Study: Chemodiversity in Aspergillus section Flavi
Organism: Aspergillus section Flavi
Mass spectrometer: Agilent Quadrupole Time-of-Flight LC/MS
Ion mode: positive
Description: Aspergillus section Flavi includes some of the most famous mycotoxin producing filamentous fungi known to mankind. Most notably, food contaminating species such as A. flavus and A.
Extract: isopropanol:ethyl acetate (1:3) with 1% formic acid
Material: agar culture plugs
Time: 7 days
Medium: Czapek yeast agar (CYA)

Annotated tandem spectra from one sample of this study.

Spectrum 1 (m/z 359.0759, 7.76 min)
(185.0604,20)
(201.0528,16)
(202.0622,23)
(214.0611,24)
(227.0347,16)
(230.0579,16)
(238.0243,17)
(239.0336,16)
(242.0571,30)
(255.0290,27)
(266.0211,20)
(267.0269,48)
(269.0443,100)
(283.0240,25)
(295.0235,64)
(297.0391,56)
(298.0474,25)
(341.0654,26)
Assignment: C18H15O8+; most likely C18H14O8 as [M+H]+. No structure assigned. Confidence 0.97.
Peaks:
- 341.0654 = C18H13O7+ (H2O lost)
- 298.0474 = C16H10O6+•
- 297.0391 = C16H9O6+ (C2H6O2 lost)
- 269.0443 = C15H9O5+ (C3H6O3 lost)
- 242.0571 = C14H10O4+•
- 230.0579 = C13H10O4+•
- 214.0611 = C13H10O3+•
- 202.0622 = C12H10O3+•

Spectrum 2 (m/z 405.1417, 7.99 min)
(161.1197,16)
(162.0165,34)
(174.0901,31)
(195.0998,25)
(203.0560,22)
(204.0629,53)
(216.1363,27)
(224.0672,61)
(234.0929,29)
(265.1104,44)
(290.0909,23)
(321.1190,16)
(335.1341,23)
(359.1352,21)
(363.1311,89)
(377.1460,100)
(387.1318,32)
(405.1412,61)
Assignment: Composition C21H22N2NaO5+; not identified further. Another ion of the same compound would help confirm this. Confidence 0.97.
Peaks:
- 405.1412 = C21H22N2NaO5+ precursor
- 387.1318 = C21H20N2NaO4+ (H2O lost)
- 377.1460 = C20H22N2NaO4+ (CO lost)
- 363.1311 = C19H20N2NaO4+ (C2H2O lost)
- 359.1352 = C20H20N2NaO3+ (CH2O2 lost)
- 321.1190 = C17H18N2NaO3+ (C4H4O2 lost)
- 290.0909 = C17H15NaO3+•
- 224.0672 = C12H11NNaO2+
- 204.0629 = C9H11NNaO3+
- 174.0901 = C11H12NO+
- 162.0165 = C6H5NNaO3+
- 161.1197 = C11H15N+•

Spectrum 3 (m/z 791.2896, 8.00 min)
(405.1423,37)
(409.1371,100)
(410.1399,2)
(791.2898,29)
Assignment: Not annotated.

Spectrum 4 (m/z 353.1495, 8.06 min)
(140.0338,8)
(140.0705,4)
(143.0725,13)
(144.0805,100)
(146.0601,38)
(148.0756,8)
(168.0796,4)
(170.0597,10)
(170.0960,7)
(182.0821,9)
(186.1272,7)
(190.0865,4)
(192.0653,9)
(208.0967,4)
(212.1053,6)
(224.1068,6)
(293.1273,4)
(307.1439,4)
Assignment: C20H21N2O4+; most likely C20H20N2O4 as [M+H]+. No structure assigned. Confidence 0.94.
Peaks:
- 293.1273 = C18H17N2O2+ (C2H4O2 lost)
- 224.1068 = C15H14NO+
- 192.0653 = C10H10NO3+
- 186.1272 = C13H16N+
- 170.0960 = C12H12N+
- 170.0597 = C11H8NO+
- 168.0796 = C12H10N+
- 148.0756 = C9H10NO+
- 146.0601 = C9H8NO+
- 144.0805 = C10H10N+
- 143.0725 = C10H9N+•
- 140.0338 = C6H6NO3+

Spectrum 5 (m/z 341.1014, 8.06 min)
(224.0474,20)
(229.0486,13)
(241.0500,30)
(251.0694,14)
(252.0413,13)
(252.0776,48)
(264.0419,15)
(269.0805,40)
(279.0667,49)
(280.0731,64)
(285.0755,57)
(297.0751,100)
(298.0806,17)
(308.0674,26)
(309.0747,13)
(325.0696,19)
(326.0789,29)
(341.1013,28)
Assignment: C19H17O6+; most likely C19H16O6 as [M+H]+. No structure assigned. Confidence 0.92.
Ranked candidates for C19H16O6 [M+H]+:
- 8-O-Methyldihydrosterigmatocystin, COc1cccc2oc3c4c(cc(OC)c3c(=O)c12)OC1OCCC41 (0.33)
- other (0.67)
Peaks:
- 341.1013 = C19H17O6+ precursor
- 326.0789 = C18H14O6+•
- 325.0696 = C18H13O6+ (CH4 lost)
- 309.0747 = C18H13O5+ (CH4O lost)
- 308.0674 = C18H12O5+•
- 297.0751 = C17H13O5+ (C2H4O lost)
- 285.0755 = C16H13O5+ (C3H4O lost)
- 280.0731 = C17H12O4+•
- 269.0805 = C16H13O4+ (C3H4O2 lost)
- 252.0776 = C16H12O3+•
- 252.0413 = C15H8O4+•
- 251.0694 = C16H11O3+ (C3H6O3 lost)
- 241.0500 = C14H9O4+
- 229.0486 = C13H9O4+

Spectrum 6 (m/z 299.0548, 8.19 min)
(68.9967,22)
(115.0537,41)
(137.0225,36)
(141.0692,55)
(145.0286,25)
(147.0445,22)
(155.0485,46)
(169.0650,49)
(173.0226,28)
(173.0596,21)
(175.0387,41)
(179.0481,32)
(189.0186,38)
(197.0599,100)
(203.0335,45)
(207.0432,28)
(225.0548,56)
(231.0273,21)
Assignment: C16H11O6+; most likely C16H10O6 as [M+H]+. No structure assigned. Confidence 0.96.
Peaks:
- 231.0273 = C12H7O5+ (C4H4O lost)
- 225.0548 = C14H9O3+ (C2H2O3 lost)
- 203.0335 = C11H7O4+ (C5H4O2 lost)
- 197.0599 = C13H9O2+
- 179.0481 = C13H7O+
- 175.0387 = C10H7O3+
- 169.0650 = C12H9O+
- 155.0485 = C11H7O+
- 147.0445 = C9H7O2+
- 145.0286 = C9H5O2+
- 137.0225 = C7H5O3+
- 115.0537 = C9H7+
- 68.9967 = C3HO2+

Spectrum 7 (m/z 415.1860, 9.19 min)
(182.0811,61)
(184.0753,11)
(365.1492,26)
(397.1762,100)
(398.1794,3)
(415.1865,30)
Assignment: C22H27N2O6+; most likely C22H26N2O6 as [M+H]+. No structure assigned. Confidence 0.98.
Peaks:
- 415.1865 = C22H27N2O6+ precursor
- 397.1762 = C22H25N2O5+ (H2O lost)
- 365.1492 = C21H21N2O4+ (CH6O2 lost)
- 184.0753 = C12H10NO+
- 182.0811 = C9H12NO3+

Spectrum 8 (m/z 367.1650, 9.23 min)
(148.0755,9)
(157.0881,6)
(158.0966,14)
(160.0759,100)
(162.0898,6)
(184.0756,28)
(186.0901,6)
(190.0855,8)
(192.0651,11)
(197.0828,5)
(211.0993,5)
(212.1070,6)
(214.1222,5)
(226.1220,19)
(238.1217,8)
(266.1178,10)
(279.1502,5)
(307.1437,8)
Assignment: Composition C21H23N2O4+; not identified further. Confidence 0.98.
Peaks:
- 307.1437 = C19H19N2O2+ (C2H4O2 lost)
- 266.1178 = C17H16NO2+
- 238.1217 = C16H16NO+
- 226.1220 = C15H16NO+
- 214.1222 = C14H16NO+
- 212.1070 = C14H14NO+
- 192.0651 = C10H10NO3+
- 190.0855 = C11H12NO2+
- 186.0901 = C12H12NO+
- 184.0756 = C12H10NO+
- 160.0759 = C10H10NO+
- 158.0966 = C11H12N+
- 148.0755 = C9H10NO+

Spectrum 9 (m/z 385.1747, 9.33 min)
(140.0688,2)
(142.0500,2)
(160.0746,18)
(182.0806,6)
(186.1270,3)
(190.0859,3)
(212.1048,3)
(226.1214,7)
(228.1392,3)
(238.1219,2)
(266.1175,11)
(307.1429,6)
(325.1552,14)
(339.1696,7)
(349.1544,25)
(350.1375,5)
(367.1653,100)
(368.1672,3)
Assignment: C21H25N2O5+; most likely C21H24N2O5 as [M+H]+. No structure assigned. Confidence 0.98.
Ranked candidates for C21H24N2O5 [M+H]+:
- CC(=O)C1=C(O)C2C3C(Cc4cccc5c4C3(O)C(O)N5C)C(C)(C)N2C1=O (in silico) (0.18)
- other (0.82)
Peaks:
- 367.1653 = C21H23N2O4+ (H2O lost)
- 350.1375 = C21H20NO4+ (H2O + NH3 lost)
- 349.1544 = C21H21N2O3+ (2 H2O lost)
- 339.1696 = C20H23N2O3+ (CH2O2 lost)
- 325.1552 = C19H21N2O3+ (C2H4O2 lost)
- 307.1429 = C19H19N2O2+ (C2H6O3 lost)
- 266.1175 = C17H16NO2+
- 226.1214 = C15H16NO+
- 182.0806 = C9H12NO3+
- 160.0746 = C10H10NO+

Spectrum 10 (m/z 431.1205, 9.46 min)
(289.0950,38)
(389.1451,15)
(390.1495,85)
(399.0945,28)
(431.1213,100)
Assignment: Unknown.

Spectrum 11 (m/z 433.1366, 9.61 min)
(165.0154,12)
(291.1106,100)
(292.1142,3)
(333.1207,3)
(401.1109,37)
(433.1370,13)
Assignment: C22H22N2NaO6+; most likely C22H22N2O6 as [M+Na]+. No structure assigned. Confidence 0.99.
Peaks:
- 433.1370 = C22H22N2NaO6+ precursor
- 401.1109 = C21H18N2NaO5+ (CH4O lost)
- 291.1106 = C16H16N2NaO2+
- 165.0154 = C6H6NaO4+

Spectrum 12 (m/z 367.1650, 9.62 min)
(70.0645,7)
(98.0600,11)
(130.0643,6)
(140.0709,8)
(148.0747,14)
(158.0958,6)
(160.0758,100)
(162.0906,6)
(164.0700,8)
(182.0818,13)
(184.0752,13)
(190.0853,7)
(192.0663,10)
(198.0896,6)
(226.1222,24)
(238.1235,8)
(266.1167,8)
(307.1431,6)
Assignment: C21H23N2O4+; most likely C21H22N2O4 as [M+H]+. No structure assigned. Confidence 0.93.
Ranked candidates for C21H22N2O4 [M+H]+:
- Speradine a, CC(=O)C1=C(O)C2C3C4C(=O)N(C)c5cccc(c54)CC3C(C)(C)N2C1=O (0.42)
- other (0.58)
Peaks:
- 307.1431 = C19H19N2O2+ (C2H4O2 lost)
- 266.1167 = C17H16NO2+
- 226.1222 = C15H16NO+
- 190.0853 = C11H12NO2+
- 184.0752 = C12H10NO+
- 164.0700 = C9H10NO2+
- 162.0906 = C10H12NO+
- 160.0758 = C10H10NO+
- 158.0958 = C11H12N+
- 148.0747 = C9H10NO+
- 140.0709 = C7H10NO2+
- 130.0643 = C9H8N+
- 98.0600 = C5H8NO+
- 70.0645 = C4H8N+

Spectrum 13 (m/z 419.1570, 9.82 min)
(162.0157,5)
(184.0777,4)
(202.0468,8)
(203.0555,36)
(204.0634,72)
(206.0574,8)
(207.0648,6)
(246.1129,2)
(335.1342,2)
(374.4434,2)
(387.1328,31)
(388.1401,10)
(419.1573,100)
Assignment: C22H24N2NaO5+; most likely C22H24N2O5 as [M+Na]+. No structure assigned. Confidence 0.99.
Peaks:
- 419.1573 = C22H24N2NaO5+ precursor
- 388.1401 = C21H21N2NaO4+•
- 207.0648 = C11H11O4+
- 206.0574 = C12H9NNaO+
- 204.0634 = C9H11NNaO3+
- 203.0555 = C9H10NNaO3+•
- 202.0468 = C9H9NNaO3+
- 162.0157 = C6H5NNaO3+

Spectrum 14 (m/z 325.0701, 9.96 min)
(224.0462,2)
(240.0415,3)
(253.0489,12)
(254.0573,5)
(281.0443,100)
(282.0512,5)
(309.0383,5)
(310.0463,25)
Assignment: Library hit: Sterigmatocystin; C18H12O6; [M+H]+; COc1cc2c(c3oc4cccc(O)c4c(=O)c13)C1C=COC1O2.
Peaks:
- 310.0463 = C17H10O6+•
- 309.0383 = C17H9O6+ (CH4 lost)
- 281.0443 = C16H9O5+ (C2H4O lost)
- 253.0489 = C15H9O4+ (C3H4O2 lost)

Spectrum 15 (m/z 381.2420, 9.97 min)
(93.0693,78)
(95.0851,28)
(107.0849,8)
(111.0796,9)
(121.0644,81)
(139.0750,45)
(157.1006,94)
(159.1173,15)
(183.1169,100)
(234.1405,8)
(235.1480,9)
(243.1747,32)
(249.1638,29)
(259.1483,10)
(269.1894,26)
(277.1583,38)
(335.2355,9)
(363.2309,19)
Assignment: Composition C25H33O3+; not identified further. Confidence 0.99.
Peaks:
- 363.2309 = C25H31O2+ (H2O lost)
- 335.2355 = C24H31O+ (CH2O2 lost)
- 277.1583 = C20H21O+
- 269.1894 = C19H25O+
- 249.1638 = C19H21+
- 243.1747 = C17H23O+
- 235.1480 = C18H19+
- 183.1169 = C14H15+
- 159.1173 = C12H15+
- 157.1006 = C12H13+
- 139.0750 = C8H11O2+
- 121.0644 = C8H9O+
- 111.0796 = C7H11O+
- 107.0849 = C8H11+
- 95.0851 = C7H11+
- 93.0693 = C7H9+

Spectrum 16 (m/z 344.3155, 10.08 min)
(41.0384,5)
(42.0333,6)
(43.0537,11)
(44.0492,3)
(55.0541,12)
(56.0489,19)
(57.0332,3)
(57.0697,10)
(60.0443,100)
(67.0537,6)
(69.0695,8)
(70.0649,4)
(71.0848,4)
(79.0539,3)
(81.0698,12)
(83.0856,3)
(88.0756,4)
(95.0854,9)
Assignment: C20H42NO3+; most likely C20H41NO3 as [M+H]+. No structure assigned. Confidence 0.91.
Ranked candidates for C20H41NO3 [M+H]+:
- 4-(hydroxymethyl)-2-methyl-6-tetradecyl-1,3-oxazinan-5-ol, CCCCCCCCCCCCCCC1OC(C)NC(CO)C1O (0.18)
- other (0.82)
Peaks:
- 95.0854 = C7H11+
- 88.0756 = C4H10NO+
- 81.0698 = C6H9+
- 69.0695 = C5H9+
- 67.0537 = C5H7+
- 60.0443 = C2H6NO+
- 57.0697 = C4H9+
- 56.0489 = C3H6N+
- 55.0541 = C4H7+
- 43.0537 = C3H7+
- 42.0333 = C2H4N+
- 41.0384 = C3H5+

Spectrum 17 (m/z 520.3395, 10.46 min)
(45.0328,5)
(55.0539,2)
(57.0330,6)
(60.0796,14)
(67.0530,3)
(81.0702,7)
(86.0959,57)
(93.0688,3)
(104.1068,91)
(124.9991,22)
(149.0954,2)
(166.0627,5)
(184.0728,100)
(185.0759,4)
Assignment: lysophosphatidylcholine; LPC 18:2; C26H50NO7P; [M+H]+. Double-bond position and branching are not determined.
Peaks:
- 184.0728 = C5H15NO4P+
- 166.0627 = C5H13NO3P+
- 124.9991 = C2H6O4P+
- 104.1068 = C5H14NO+
- 86.0959 = C5H12N+
- 81.0702 = C6H9+
- 57.0330 = C3H5O+
- 45.0328 = C2H5O+

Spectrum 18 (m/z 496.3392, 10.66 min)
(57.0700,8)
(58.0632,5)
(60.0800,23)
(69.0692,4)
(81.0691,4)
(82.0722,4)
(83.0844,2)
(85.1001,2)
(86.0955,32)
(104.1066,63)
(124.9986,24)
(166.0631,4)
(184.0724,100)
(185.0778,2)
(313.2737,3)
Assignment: [M+H]+ of LPC 16:0, C24H50NO7P (rule-based lipid annotation). Branching and the place of the chain on the backbone are not determined.
Peaks:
- 184.0724 = C5H15NO4P+
- 124.9986 = C2H6O4P+
- 104.1066 = C5H14NO+
- 86.0955 = C5H12N+
- 60.0800 = C3H10N+
- 57.0700 = C4H9+

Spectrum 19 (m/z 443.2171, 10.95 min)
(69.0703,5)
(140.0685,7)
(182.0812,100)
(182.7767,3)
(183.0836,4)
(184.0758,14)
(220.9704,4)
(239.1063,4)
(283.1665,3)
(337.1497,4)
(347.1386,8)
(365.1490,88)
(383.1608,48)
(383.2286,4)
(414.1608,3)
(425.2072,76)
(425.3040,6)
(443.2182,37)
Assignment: Composition C24H31N2O6+; not identified further. Confidence 0.96.
Peaks:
- 443.2182 = C24H31N2O6+ precursor
- 425.2072 = C24H29N2O5+ (H2O lost)
- 383.1608 = C21H23N2O5+ (C3H8O lost)
- 365.1490 = C21H21N2O4+ (C3H10O2 lost)
- 347.1386 = C21H19N2O3+ (C3H12O3 lost)
- 184.0758 = C12H10NO+
- 182.0812 = C9H12NO3+
- 69.0703 = C5H9+

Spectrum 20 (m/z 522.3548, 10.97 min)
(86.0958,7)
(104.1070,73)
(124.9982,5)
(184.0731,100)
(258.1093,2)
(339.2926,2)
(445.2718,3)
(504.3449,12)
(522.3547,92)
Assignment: LPC 18:1, C26H52NO7P, [M+H]+; lysophosphatidylcholine by its class-specific fragments. Double-bond position and branching are not determined.
Peaks:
- 522.3547 = C26H53NO7P+ precursor
- 504.3449 = C26H51NO6P+ (H2O lost)
- 184.0731 = C5H15NO4P+
- 104.1070 = C5H14NO+
- 86.0958 = C5H12N+

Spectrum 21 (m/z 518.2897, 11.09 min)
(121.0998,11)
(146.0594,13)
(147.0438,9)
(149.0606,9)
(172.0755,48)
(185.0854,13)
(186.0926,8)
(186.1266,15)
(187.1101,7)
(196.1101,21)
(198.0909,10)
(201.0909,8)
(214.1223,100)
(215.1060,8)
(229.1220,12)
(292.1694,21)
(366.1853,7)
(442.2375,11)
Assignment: Composition C32H40NO5+; not identified further. Likely class: Naphthopyrans. Confidence 0.94.
Peaks:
- 442.2375 = C29H32NO3+ (C3H8O2 lost)
- 292.1694 = C20H22NO+
- 229.1220 = C15H17O2+
- 215.1060 = C14H15O2+
- 214.1223 = C14H16NO+
- 201.0909 = C13H13O2+
- 198.0909 = C13H12NO+
- 186.1266 = C13H16N+
- 172.0755 = C11H10NO+
- 147.0438 = C9H7O2+
- 146.0594 = C9H8NO+

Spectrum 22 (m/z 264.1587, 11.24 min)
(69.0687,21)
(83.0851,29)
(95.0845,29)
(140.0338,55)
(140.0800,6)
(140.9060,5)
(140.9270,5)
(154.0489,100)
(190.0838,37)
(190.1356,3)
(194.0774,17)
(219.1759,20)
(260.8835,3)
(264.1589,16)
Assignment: C15H22NO3+; most likely C15H21NO3 as [M+H]+. No structure assigned. Confidence 0.95.
Ranked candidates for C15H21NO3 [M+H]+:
- Pyridoxatin, C=CC1CC(C)CC(C)C1c1c(O)ccn(O)c1=O (0.16)
- other (0.84)
Peaks:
- 264.1589 = C15H22NO3+ precursor
- 154.0489 = C7H8NO3+
- 140.0338 = C6H6NO3+
- 95.0845 = C7H11+
- 83.0851 = C6H11+
- 69.0687 = C5H9+

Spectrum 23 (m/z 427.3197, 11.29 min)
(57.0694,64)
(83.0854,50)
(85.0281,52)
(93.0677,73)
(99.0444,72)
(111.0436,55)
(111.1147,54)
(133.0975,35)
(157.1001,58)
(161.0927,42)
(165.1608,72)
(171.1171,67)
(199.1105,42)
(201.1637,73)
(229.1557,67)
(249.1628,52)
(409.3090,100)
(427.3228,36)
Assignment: Composition C28H43O3+; not identified further. Likely class: Steroids and steroid derivatives. Confidence 0.96.
Peaks:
- 427.3228 = C28H43O3+ precursor
- 409.3090 = C28H41O2+ (H2O lost)
- 201.1637 = C15H21+
- 199.1105 = C14H15O+
- 171.1171 = C13H15+
- 157.1001 = C12H13+
- 111.0436 = C6H7O2+
- 99.0444 = C5H7O2+
- 85.0281 = C4H5O2+
- 83.0854 = C6H11+
- 57.0694 = C4H9+

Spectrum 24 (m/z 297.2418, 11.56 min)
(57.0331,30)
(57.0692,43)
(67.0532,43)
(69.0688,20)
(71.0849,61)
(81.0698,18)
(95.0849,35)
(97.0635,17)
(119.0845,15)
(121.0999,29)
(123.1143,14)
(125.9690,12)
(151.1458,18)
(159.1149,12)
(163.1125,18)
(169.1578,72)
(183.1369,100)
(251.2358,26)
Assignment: Composition C18H33O3+; not identified further. Confidence 1.00.
Peaks:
- 251.2358 = C17H31O+ (CH2O2 lost)
- 183.1369 = C11H19O2+
- 169.1578 = C11H21O+
- 121.0999 = C9H13+
- 119.0845 = C9H11+
- 95.0849 = C7H11+
- 81.0698 = C6H9+
- 71.0849 = C5H11+
- 69.0688 = C5H9+
- 67.0532 = C5H7+
- 57.0692 = C4H9+
- 57.0331 = C3H5O+

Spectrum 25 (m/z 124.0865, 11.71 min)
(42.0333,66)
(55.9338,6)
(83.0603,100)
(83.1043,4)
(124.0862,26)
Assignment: Composition C6H10N3+; not identified further. Confidence 1.00.
Peaks:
- 124.0862 = C6H10N3+ precursor
- 83.0603 = C4H7N2+ (C2H3N lost)
- 42.0333 = C2H4N+ (C4H6N2 lost)

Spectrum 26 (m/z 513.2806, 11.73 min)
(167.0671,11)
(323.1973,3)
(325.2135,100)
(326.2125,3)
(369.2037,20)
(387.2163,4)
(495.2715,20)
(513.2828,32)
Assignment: C28H42NaO7+; most likely C28H42O7 as [M+Na]+. No structure assigned. Confidence 0.94.
Peaks:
- 513.2828 = C28H42NaO7+ precursor
- 495.2715 = C28H40NaO6+ (H2O lost)
- 325.2135 = C20H30NaO2+
- 167.0671 = C7H12NaO3+

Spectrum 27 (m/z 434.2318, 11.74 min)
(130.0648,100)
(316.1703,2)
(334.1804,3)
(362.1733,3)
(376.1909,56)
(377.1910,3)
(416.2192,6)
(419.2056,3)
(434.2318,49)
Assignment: C27H32NO4+; most likely C27H31NO4 as [M+H]+. No structure assigned. Confidence 0.97.
Ranked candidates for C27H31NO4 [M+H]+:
- CC1(C)OC23CCC4(C)C(O)(CCC5Cc6c([nH]c7ccccc67)C54C)C2=CC(=O)C1O3 (0.24)
- CC1(C)OC23CCC4(C)C(=C2CC(=O)C1O3)C(O)CC1Cc2c([nH]c3ccccc23)C14C (0.09)
- CC1(C)OC23CCC4(C)C(CCC5(O)Cc6c([nH]c7ccccc67)C54C)C2=CC(=O)C1O3 (in silico) (0.07)
- other (0.60)
Peaks:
- 434.2318 = C27H32NO4+ precursor
- 416.2192 = C27H30NO3+ (H2O lost)
- 376.1909 = C24H26NO3+ (C3H6O lost)
- 130.0648 = C9H8N+

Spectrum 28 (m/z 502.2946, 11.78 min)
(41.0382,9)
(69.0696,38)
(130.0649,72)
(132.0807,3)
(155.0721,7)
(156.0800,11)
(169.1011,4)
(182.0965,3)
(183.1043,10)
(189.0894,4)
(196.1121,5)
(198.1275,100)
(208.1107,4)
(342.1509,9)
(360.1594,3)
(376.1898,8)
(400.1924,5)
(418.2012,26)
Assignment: Level 3: C32H39NO4 | [M+H]+ | C=CC(C)(C)c1cccc2[nH]c3c(c12)CC1CCC2(O)C4=CC(=O)C5OC4(CCC2(C)C31C)OC5(C)C or isomer.
Peaks:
- 418.2012 = C26H28NO4+ (C6H12 lost)
- 376.1898 = C24H26NO3+
- 360.1594 = C23H22NO3+
- 198.1275 = C14H16N+
- 196.1121 = C14H14N+
- 183.1043 = C13H13N+•
- 182.0965 = C13H12N+
- 156.0800 = C11H10N+
- 132.0807 = C9H10N+
- 130.0649 = C9H8N+
- 69.0696 = C5H9+
- 41.0382 = C3H5+

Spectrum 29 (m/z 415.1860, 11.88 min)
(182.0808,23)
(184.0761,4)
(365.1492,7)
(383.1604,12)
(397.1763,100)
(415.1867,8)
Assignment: C22H27N2O6+; most likely C22H26N2O6 as [M+H]+. No structure assigned. Confidence 0.99.
Peaks:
- 415.1867 = C22H27N2O6+ precursor
- 397.1763 = C22H25N2O5+ (H2O lost)
- 383.1604 = C21H23N2O5+ (CH4O lost)
- 365.1492 = C21H21N2O4+ (CH6O2 lost)
- 182.0808 = C9H12NO3+
